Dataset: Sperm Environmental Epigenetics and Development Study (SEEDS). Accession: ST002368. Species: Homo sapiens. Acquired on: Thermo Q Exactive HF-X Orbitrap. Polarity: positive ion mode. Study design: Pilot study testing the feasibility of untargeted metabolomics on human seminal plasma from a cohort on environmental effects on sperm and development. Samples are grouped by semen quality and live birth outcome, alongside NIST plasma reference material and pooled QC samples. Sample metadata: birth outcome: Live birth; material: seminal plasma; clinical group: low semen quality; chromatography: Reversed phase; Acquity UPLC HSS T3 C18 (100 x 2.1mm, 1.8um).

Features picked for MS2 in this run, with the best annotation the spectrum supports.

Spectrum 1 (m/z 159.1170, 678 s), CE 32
[67.0545] 3 C5H7+ (loss of C7H8)
[79.0543] 2 C6H7+ (loss of C6H8)
[81.0701] 2 C6H9+ (loss of C6H6)
[83.9296] 1
[91.0543] 4 C7H7+ (loss of C5H8)
[93.0697] 2 C7H9+ (loss of C5H6)
[105.0700] 5 C8H9+ (loss of C4H6)
[117.0700] 30 C9H9+ (loss of C3H6)
[126.9261] 1
[127.9558] 2
[130.0777] 2
[131.0858] 33 C10H11+ (loss of C2H4)
[144.0930] 3
[159.1170] 100 C12H15+ (precursor)
Assignment: The ion is C12H15+. Confidence 1.00.

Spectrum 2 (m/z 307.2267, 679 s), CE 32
[69.0701] 6 C5H9+
[91.0543] 5 C7H7+
[105.0703] 6 C8H9+
[117.0702] 7 C9H9+
[119.0861] 9 C9H11+
[131.0859] 12 C10H11+
[145.1016] 9 C11H13+
[147.1175] 7 C11H15+
[191.1071] 5 C12H15O2+
[209.1171] 10 C12H17O3+ (loss of C7H14)
[229.1965] 9
[257.1900] 9 C18H25O+ (loss of CH6O2)
[275.2003] 27 C18H27O2+ (loss of CH4O)
[307.2275] 100 C19H31O3+ (precursor)
Assignment: The ion is C19H31O3+. Confidence 1.00.

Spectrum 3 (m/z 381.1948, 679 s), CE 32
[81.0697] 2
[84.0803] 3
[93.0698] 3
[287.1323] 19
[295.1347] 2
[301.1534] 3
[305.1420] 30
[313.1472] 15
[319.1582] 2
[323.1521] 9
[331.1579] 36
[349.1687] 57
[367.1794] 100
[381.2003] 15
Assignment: No annotation.

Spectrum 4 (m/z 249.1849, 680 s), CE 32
[91.0542] 11 C7H7+
[93.0705] 12 C7H9+
[105.0698] 16 C8H9+
[107.0858] 10 C8H11+
[119.0856] 31 C9H11+
[121.1017] 10 C9H13+
[133.1011] 31 C10H13+
[147.1169] 20 C11H15+
[161.0964] 12 C11H13O+ (loss of C5H12O)
[165.0911] 13 C10H13O2+ (loss of C6H12)
[189.1628] 20
[203.1799] 31 C15H23+ (loss of CH2O2)
[231.1744] 27 C16H23O+ (loss of H2O)
[249.1856] 100 C16H25O2+ (precursor)
Assignment: The ion is C16H25O2+. Confidence 1.00.

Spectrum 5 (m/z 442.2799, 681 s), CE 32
[67.0545] 21 C5H7+
[81.0699] 34 C6H9+
[84.0809] 10 C5H10N+
[93.0705] 9 C7H9+
[95.0857] 28 C7H11+
[109.1014] 14 C8H13+
[116.0344] 96 C4H6NO3+
[123.1171] 10 C9H15+
[132.0656] 14 C5H10NO3+
[137.1325] 9 C10H17+
[177.1288] 11
[265.2170] 44 C17H29O2+
[303.2308] 39
[424.2701] 100 C23H38NO6+ (loss of H2O)
Assignment: The ion is C23H40NO7+. Confidence 0.90.

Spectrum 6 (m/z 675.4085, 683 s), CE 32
[313.1716] 2
[331.1880] 7 C18H28NaO4+
[349.1987] 100 C18H30NaO5+
Assignment: The ion is C36H60NaO10+. Confidence 0.94.

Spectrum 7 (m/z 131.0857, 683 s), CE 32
[68.9429] 2
[86.0963] 1
[91.0544] 26 C7H7+ (loss of C3H4)
[92.0572] 1
[99.9354] 3
[103.0544] 2 C8H7+ (loss of C2H4)
[115.0547] 2 C9H7+ (loss of CH4)
[116.0621] 8 C9H8+•
[129.0702] 7
[131.0858] 100 C10H11+ (precursor)
Assignment: The ion is C10H11+. Likely class: Benzene and substituted derivatives. Confidence 1.00.

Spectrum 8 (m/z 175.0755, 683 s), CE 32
[91.0542] 3
[105.0704] 3
[117.0702] 3
[119.0856] 4
[129.0701] 100 C10H9+ (loss of CH2O2)
[131.0856] 3
[133.0662] 3
[133.1012] 9
[145.1012] 3
[147.0806] 2
[147.1174] 3
[157.1016] 3
[161.0105] 2
[175.0757] 22 C11H11O2+ (precursor)
Assignment: The ion is C11H11O2+. Confidence 1.00.

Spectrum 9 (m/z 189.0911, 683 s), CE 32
[91.0544] 7 C7H7+ (loss of C5H6O2)
[105.0700] 20 C8H9+ (loss of C4H4O2)
[119.0858] 12 C9H11+ (loss of C3H2O2)
[128.0622] 7
[129.0701] 17 C10H9+ (loss of C2H4O2)
[133.1015] 27 C10H13+ (loss of C2O2)
[143.0858] 100 C11H11+ (loss of CH2O2)
[145.0647] 3
[145.1015] 3
[147.0810] 8 C10H11O+ (loss of C2H2O)
[147.1170] 3
[161.0963] 51 C11H13O+ (loss of CO)
[171.0810] 6 C12H11O+ (loss of H2O)
[189.0917] 87 C12H13O2+ (precursor)
Assignment: The ion is C12H13O2+. Confidence 1.00.

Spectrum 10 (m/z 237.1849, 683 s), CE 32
[79.0544] 30 C6H7+
[93.0700] 100 C7H9+
[107.0858] 53 C8H11+
[121.0651] 59 C8H9O+
[121.1011] 29 C9H13+
[135.0808] 65 C9H11O+
[153.0918] 30 C9H13O2+ (loss of C6H12)
[167.0837] 37
[177.1640] 78 C13H21+ (loss of C2H4O2)
[181.1004] 54
[195.1165] 29
[201.1634] 29 C15H21+ (loss of 2 H2O)
[219.1741] 38 C15H23O+ (loss of H2O)
[223.0627] 34
Assignment: The ion is C15H25O2+. Confidence 1.00.

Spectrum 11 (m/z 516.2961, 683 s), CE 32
[81.0700] 9 C6H9+
[93.0701] 10 C7H9+
[105.0699] 9 C8H9+
[119.0859] 9 C9H11+
[133.1017] 10 C10H13+
[161.1322] 9 C12H17+
[162.0919] 8 C10H12NO+
[188.0703] 9 C11H10NO2+
[208.0973] 13 C11H14NO3+
[234.0759] 25 C12H12NO4+
[245.1906] 9 C17H25O+
[263.2008] 27 C17H27O2+
[480.2758] 19 C29H38NO5+ (loss of 2 H2O)
[498.2856] 100 C29H40NO6+ (loss of H2O)
Assignment: The ion is C29H42NO7+. Confidence 0.99.

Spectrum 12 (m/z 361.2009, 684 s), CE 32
[95.0857] 25 C7H11+
[131.0860] 24 C10H11+
[157.1010] 23 C12H13+
[171.1164] 27 C13H15+
[227.1809] 34
[255.1758] 31
[273.1854] 65 C18H25O2+ (loss of C3H4O3)
[297.1849] 45 C20H25O2+ (loss of CH2O2 + H2O)
[315.1954] 58 C20H27O3+ (loss of CH2O2)
[325.1775] 24
[329.1432] 29
[343.1856] 42
[347.1534] 46
[361.2011] 100 C21H29O5+ (precursor)
Assignment: The ion is C21H29O5+. Confidence 1.00.
Candidates for C21H28O5 [M+H]+, with the chance of each: Aldosterone, CC12CCC(=O)C=C1CCC1C2C(O)CC2(C=O)C(C(=O)CO)CCC12 (17%); other (83%)

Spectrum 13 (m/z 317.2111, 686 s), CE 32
[129.0702] 11 C10H9+
[131.0857] 14 C10H11+
[143.0852] 14 C11H11+
[157.1012] 13 C12H13+
[169.1015] 19 C13H13+
[183.1169] 14 C14H15+
[213.1646] 12 C16H21+
[239.1799] 28 C18H23+ (loss of C2H6O3)
[253.1963] 14 C19H25+ (loss of CH2O2 + H2O)
[257.1904] 29 C18H25O+ (loss of C2H4O2)
[271.2072] 22
[281.1903] 17 C20H25O+ (loss of 2 H2O)
[299.2004] 72 C20H27O2+ (loss of H2O)
[317.2116] 100 C20H29O3+ (precursor)
Assignment: The ion is C20H29O3+. Confidence 1.00.

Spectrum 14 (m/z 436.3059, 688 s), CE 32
[71.0852] 1 C5H11+
[72.0808] 2 C4H10N+
[99.0807] 1 C6H11O+
[159.1168] 1 C12H15+
[205.1222] 1 C13H17O2+
[236.1643] 1 C14H22NO2+
[276.1953] 3 C17H26NO2+
[290.2083] 2
[336.2138] 2
[372.2857] 2
[390.3002] 19 C24H40NO3+ (loss of CH2O2)
[390.4166] 1
[418.2986] 2
[436.3055] 100 C25H42NO5+ (precursor)
Assignment: The ion is C25H42NO5+. Confidence 0.99.

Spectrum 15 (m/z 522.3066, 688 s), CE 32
[58.0300] 3
[134.0970] 3 C9H12N+
[139.1121] 7 C9H15O+
[195.1251] 5 C11H17NO2+•
[302.2120] 7 C19H28NO2+
[322.2010] 10 C18H28NO4+
[348.2176] 22 C20H30NO4+
[372.2917] 7
[414.3038] 3
[418.2956] 40 C25H40NO4+
[432.3108] 11 C26H42NO4+ (loss of C2H2O4)
[460.3062] 38 C27H42NO5+ (loss of CH2O3)
[478.3175] 5 C27H44NO6+ (loss of CO2)
[522.3071] 100 C28H44NO8+ (precursor)
Assignment: Level 4: C28H43NO8 | [M+H]+.

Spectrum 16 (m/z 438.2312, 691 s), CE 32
[79.0545] 22 C6H7+
[102.0374] 19 C4H8NS+
[117.0702] 19 C9H9+
[129.0702] 23 C10H9+
[131.0162] 18 C5H7O2S+
[131.0858] 19 C10H11+
[132.0114] 20 C4H6NO2S+
[148.0429] 100 C5H10NO2S+
[157.1012] 17 C12H13+
[169.1010] 25 C13H13+
[239.1799] 33 C18H23+
[273.1852] 34 C18H25O2+
[299.2007] 52 C20H27O2+
[420.2173] 30
Assignment: C23H36NO5S+; most likely C23H35NO5S as [M+H]+. No structure assigned. Confidence 0.76.

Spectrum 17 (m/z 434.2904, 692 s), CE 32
[107.0730] 4 C7H9N+•
[132.0817] 2 C9H10N+
[162.1277] 10 C11H16N+
[165.0797] 2
[194.1184] 3 C11H16NO2+
[206.1173] 2 C12H16NO2+
[207.1259] 6 C12H17NO2+•
[208.1334] 5 C12H18NO2+
[233.1423] 2
[288.1959] 8 C18H26NO2+
[334.2013] 23 C19H28NO4+
[388.2871] 4
[416.2779] 3
[434.2901] 100 C25H40NO5+ (precursor)
Assignment: The ion is C25H40NO5+. Confidence 0.98.

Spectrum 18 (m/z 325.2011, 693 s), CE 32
[131.0870] 14
[169.1014] 12 C13H13+
[202.8721] 24
[218.8696] 14
[220.8846] 20
[229.1600] 24
[243.1736] 30
[247.1702] 37 C16H23O2+ (loss of C2H6O3)
[261.1850] 14 C17H25O2+ (loss of CH2O2 + H2O)
[271.1687] 55 C18H23O2+ (loss of 3 H2O)
[289.1801] 100 C18H25O3+ (loss of 2 H2O)
[296.9568] 17
[307.1932] 45
[308.9731] 13
Assignment: The ion is C18H29O5+. Confidence 0.90.

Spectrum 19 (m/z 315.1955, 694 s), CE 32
[81.0699] 12 C6H9+
[93.0701] 9 C7H9+
[107.0855] 10 C8H11+
[131.0857] 9 C10H11+
[171.1170] 10 C13H15+
[185.0960] 9 C13H13O+
[195.1169] 9 C15H15+
[199.1120] 9 C14H15O+
[201.1279] 11 C14H17O+
[213.1274] 24 C15H17O+
[261.1636] 11
[279.1742] 31 C20H23O+ (loss of 2 H2O)
[297.1849] 77 C20H25O2+ (loss of H2O)
[315.1955] 100 C20H27O3+ (precursor)
Assignment: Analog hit: prostaglandin J2 | CCCCCC(O)C=CC1=C(C=CCCCCC(=O)O)CCC1=O | [M+H-H2O]+ | delta -2.0157 | -H2. That gives C20H27O3+. The scaffold is a hypothesis.

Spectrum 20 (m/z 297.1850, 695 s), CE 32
[81.0700] 6 C6H9+
[93.0698] 5 C7H9+
[131.0856] 7 C10H11+
[169.1011] 8 C13H13+
[171.1170] 6 C13H15+
[183.1163] 5 C14H15+
[195.1171] 5 C15H15+
[199.1117] 9 C14H15O+ (loss of C6H10O)
[201.1282] 6 C14H17O+ (loss of C6H8O)
[213.1275] 17 C15H17O+ (loss of C5H8O)
[251.1842] 5
[261.1634] 9 C20H21+ (loss of 2 H2O)
[279.1745] 24 C20H23O+ (loss of H2O)
[297.1848] 100 C20H25O2+ (precursor)
Assignment: The ion is C20H25O2+. Confidence 1.00. Possibly an in-source product of 19.

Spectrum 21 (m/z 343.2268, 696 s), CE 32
[117.0703] 7 C9H9+
[131.0859] 7 C10H11+
[157.1016] 7 C12H13+
[159.0837] 6
[159.1157] 7
[171.1175] 8 C13H15+
[185.1327] 7
[201.1265] 8
[213.1270] 12 C15H17O+
[227.1429] 6 C16H19O+
[231.1370] 9
[307.2068] 10 C22H27O+ (loss of 2 H2O)
[325.2165] 42 C22H29O2+ (loss of H2O)
[343.2277] 100 C22H31O3+ (precursor)
Assignment: Level 3: related to the [M+H-2H2O]+ ion of Prostaglandin E2, CCCCCC(O)C=CC1C(O)CC(=O)C1CC=CCCCC(=O)O, with +C2H2 (+26.0157 Da). That gives C22H31O3+. The scaffold is a hypothesis.

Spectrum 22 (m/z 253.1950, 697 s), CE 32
[81.0701] 3 C6H9+
[121.1015] 2 C9H13+
[143.0862] 3 C11H11+
[145.1008] 5 C11H13+
[157.1012] 8 C12H13+ (loss of C7H12)
[159.1167] 7 C12H15+ (loss of C7H10)
[169.1012] 3 C13H13+ (loss of C6H12)
[171.1169] 7 C13H15+ (loss of C6H10)
[183.1163] 6 C14H15+ (loss of C5H10)
[185.1326] 4 C14H17+ (loss of C5H8)
[197.1326] 17 C15H17+ (loss of C4H8)
[211.1483] 5 C16H19+ (loss of C3H6)
[225.1660] 3
[253.1963] 100 C19H25+ (precursor)
Assignment: The ion is C19H25+. Confidence 1.00.

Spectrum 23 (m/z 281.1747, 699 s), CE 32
[71.0857] 12 C5H11+
[93.0701] 7 C7H9+
[99.0806] 14 C6H11O+
[105.0700] 12 C8H9+
[121.0649] 21 C8H9O+
[147.0806] 16 C10H11O+
[149.0602] 6 C9H9O2+
[161.0963] 7 C11H13O+
[175.1483] 6 C13H19+
[203.1433] 11 C14H19O+ (loss of C2H6O3)
[217.1588] 19 C15H21O+ (loss of CH2O2 + H2O)
[235.1693] 29 C15H23O2+ (loss of CH2O2)
[245.1537] 98 C16H21O2+ (loss of 2 H2O)
[263.1642] 100 C16H23O3+ (loss of H2O)
Assignment: C16H25O4+; most likely C16H24O4 as [M+H]+. No structure assigned. Confidence 0.96.

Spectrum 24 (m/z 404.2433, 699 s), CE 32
[132.0807] 3 C9H10N+
[189.1516] 2 C13H19N+•
[200.1438] 2 C14H18N+
[206.0810] 3 C11H12NO3+
[207.0884] 3 C11H13NO3+•
[220.0971] 7 C12H14NO3+
[221.1045] 14 C12H15NO3+•
[232.1707] 2 C15H22NO+
[234.1127] 9 C13H16NO3+
[277.1670] 10 C16H23NO3+•
[278.1750] 4 C16H24NO3+
[358.2373] 3 C22H32NO3+ (loss of CH2O2)
[386.2311] 4
[404.2430] 100 C23H34NO5+ (precursor)
Assignment: C23H34NO5+; most likely C23H33NO5 as [M+H]+. No structure assigned. Confidence 0.71.

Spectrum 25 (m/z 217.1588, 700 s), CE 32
[73.0648] 4 C4H9O+
[99.0806] 8 C6H11O+
[105.0701] 11 C8H9+
[119.0858] 9 C9H11+ (loss of C6H10O)
[133.0652] 7 C9H9O+ (loss of C6H12)
[133.1009] 4 C10H13+ (loss of C5H8O)
[135.0802] 4 C9H11O+ (loss of C6H10)
[147.0808] 10 C10H11O+ (loss of C5H10)
[157.1008] 4 C12H13+ (loss of C3H8O)
[161.0960] 11 C11H13O+ (loss of C4H8)
[175.1484] 6 C13H19+ (loss of C2H2O)
[189.0208] 8
[202.9639] 6
[217.1588] 100 C15H21O+ (precursor)
Assignment: The ion is C15H21O+. Confidence 0.99. Possibly an in-source product of 23.

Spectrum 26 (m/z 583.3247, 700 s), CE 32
[84.0812] 1
[285.1439] 1
[303.1568] 100 C16H24NaO4+
[583.3232] 2 C32H48NaO8+ (precursor)
Assignment: The ion is C32H48NaO8+. Confidence 0.97.

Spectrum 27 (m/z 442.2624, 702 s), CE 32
[81.0695] 6 C6H9+
[105.0698] 6 C8H9+
[119.0855] 7 C9H11+
[131.0854] 5 C10H11+
[132.0115] 5 C4H6NO2S+
[133.1021] 5 C10H13+
[147.1172] 5 C11H15+
[148.0427] 24 C5H10NO2S+
[161.1325] 6 C12H17+
[277.2165] 13 C18H29O2+
[285.2210] 5 C20H29O+
[303.2318] 100 C20H31O2+
[424.2530] 12 C23H38NO4S+ (loss of H2O)
[442.2653] 16 C23H40NO5S+ (precursor)
Assignment: The ion is C23H40NO5S+. Confidence 1.00.

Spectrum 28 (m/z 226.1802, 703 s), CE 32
[69.0702] 7 C5H9+
[81.0701] 14 C6H9+
[83.0856] 17 C6H11+
[95.0858] 15 C7H11+
[97.1015] 10 C7H13+
[107.0858] 13 C8H11+
[121.1016] 10 C9H13+
[163.1485] 27 C12H19+ (loss of CH5NO2)
[173.1326] 9 C13H17+ (loss of 2 H2O + NH3)
[180.1749] 53 C12H22N+ (loss of CH2O2)
[181.1588] 11 C12H21O+ (loss of CH3NO)
[198.1855] 12 C12H24NO+ (loss of CO)
[208.1701] 20 C13H22NO+ (loss of H2O)
[226.1805] 100 C13H24NO2+ (precursor)
Assignment: The ion is C13H24NO2+. Confidence 0.99.

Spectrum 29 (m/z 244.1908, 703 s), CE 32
[81.0702] 5 C6H9+
[83.0856] 6 C6H11+
[93.0702] 2
[95.0854] 6 C7H11+
[97.1016] 4 C7H13+
[107.0862] 4 C8H11+
[121.1012] 4 C9H13+
[163.1487] 11 C12H19+ (loss of CH7NO3)
[173.1317] 3
[180.1746] 21 C12H22N+ (loss of CH2O2 + H2O)
[181.1586] 5 C12H21O+ (loss of CH5NO2)
[198.1853] 8 C12H24NO+ (loss of CH2O2)
[208.1700] 13 C13H22NO+ (loss of 2 H2O)
[226.1803] 100 C13H24NO2+ (loss of H2O)
Assignment: The ion is C13H26NO3+. Confidence 1.00.

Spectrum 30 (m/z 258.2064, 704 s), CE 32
[81.0700] 9 C6H9+
[83.0853] 6 C6H11+
[95.0858] 7 C7H11+
[97.1011] 6 C7H13+
[107.0854] 6 C8H11+
[121.1011] 5 C9H13+
[162.1130] 4
[163.1479] 17 C12H19+ (loss of C2H9NO3)
[173.1327] 5 C13H17+ (loss of CH11NO3)
[180.1748] 16 C12H22N+ (loss of C2H6O3)
[181.1592] 9 C12H21O+ (loss of C2H7NO2)
[208.1709] 5
[226.1803] 100 C13H24NO2+ (loss of CH4O)
[258.2027] 4
Assignment: The ion is C14H28NO3+. Likely class: Fatty Acyls. Confidence 1.00.
